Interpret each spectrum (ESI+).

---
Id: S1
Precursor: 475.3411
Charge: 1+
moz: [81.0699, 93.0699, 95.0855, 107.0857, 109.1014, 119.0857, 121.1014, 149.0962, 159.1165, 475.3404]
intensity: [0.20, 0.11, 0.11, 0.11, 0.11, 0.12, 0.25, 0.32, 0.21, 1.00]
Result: Best ion formula, uncertain: C29H47O5+. RT = 4.8 min.
Assigned peaks: m/z 81.0699 C6H9+ | m/z 93.0699 C7H9+ | m/z 95.0855 C7H11+ | m/z 107.0857 C8H11+ | m/z 109.1014 C8H13+ | m/z 119.0857 C9H11+ | m/z 121.1014 C9H13+ | m/z 149.0962 C10H13O+ | m/z 159.1165 C12H15+ | m/z 475.3404 C29H47O5+ precursor

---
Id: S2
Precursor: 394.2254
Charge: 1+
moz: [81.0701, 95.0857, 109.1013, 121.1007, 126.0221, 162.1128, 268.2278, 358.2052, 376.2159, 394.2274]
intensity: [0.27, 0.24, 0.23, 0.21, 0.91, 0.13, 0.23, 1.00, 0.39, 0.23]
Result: C18H36NO6S+; most likely C18H35NO6S as [M+H]+. No structure assigned. Class: Fatty Acyls. RT = 4.7 min.
Assigned peaks: m/z 81.0701 C6H9+ | m/z 95.0857 C7H11+ | m/z 109.1013 C8H13+ | m/z 121.1007 C9H13+ | m/z 126.0221 C2H8NO3S+ | m/z 162.1128 C7H16NO3+ | m/z 268.2278 C16H30NO2+ loss of C2H6O4S | m/z 358.2052 C18H32NO4S+ loss of 2 H2O | m/z 376.2159 C18H34NO5S+ loss of H2O | m/z 394.2274 C18H36NO6S+ precursor
Chance of each structure for C18H35NO6S [M+H]+: O=C(O)CCCCCCCCCCCCCCC(=O)NCCS(=O)(=O)O (in silico) 19% | other 81%

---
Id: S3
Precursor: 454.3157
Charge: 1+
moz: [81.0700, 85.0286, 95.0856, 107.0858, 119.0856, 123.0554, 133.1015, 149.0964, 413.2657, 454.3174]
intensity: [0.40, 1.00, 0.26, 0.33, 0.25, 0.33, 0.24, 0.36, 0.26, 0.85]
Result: Lipid: CAR 18:3;O2 (C25H43NO6, [M+H]+). RT = 5.0 min.
Assigned peaks: m/z 81.0700 C6H9+ | m/z 85.0286 C4H5O2+ | m/z 95.0856 C7H11+ | m/z 107.0858 C8H11+ | m/z 119.0856 C9H11+ | m/z 133.1015 C10H13+ | m/z 149.0964 C10H13O+ | m/z 454.3174 C25H44NO6+ precursor

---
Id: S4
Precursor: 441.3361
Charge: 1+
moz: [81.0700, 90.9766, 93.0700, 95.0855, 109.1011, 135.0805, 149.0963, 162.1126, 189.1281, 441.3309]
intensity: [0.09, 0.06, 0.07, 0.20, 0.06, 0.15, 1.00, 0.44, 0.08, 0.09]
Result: Composition C29H45O3+; not identified further. RT = 5.5 min.
Assigned peaks: m/z 81.0700 C6H9+ | m/z 93.0700 C7H9+ | m/z 95.0855 C7H11+ | m/z 109.1011 C8H13+ | m/z 135.0805 C9H11O+ | m/z 149.0963 C10H13O+ | m/z 189.1281 C13H17O+

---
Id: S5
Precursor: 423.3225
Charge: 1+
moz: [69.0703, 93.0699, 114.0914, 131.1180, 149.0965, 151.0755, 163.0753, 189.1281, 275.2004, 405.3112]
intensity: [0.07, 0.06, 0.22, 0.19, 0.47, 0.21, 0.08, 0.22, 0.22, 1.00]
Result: Composition C24H43N2O4+; not identified further. RT = 5.6 min.
Assigned peaks: m/z 69.0703 C5H9+ | m/z 93.0699 C7H9+ | m/z 114.0914 C6H12NO+ | m/z 131.1180 C6H15N2O+ | m/z 149.0965 C10H13O+ | m/z 151.0755 C9H11O2+ | m/z 163.0753 C10H11O2+ | m/z 189.1281 C13H17O+ | m/z 275.2004 C18H27O2+ loss of C6H16N2O2 | m/z 405.3112 C24H41N2O3+ loss of H2O
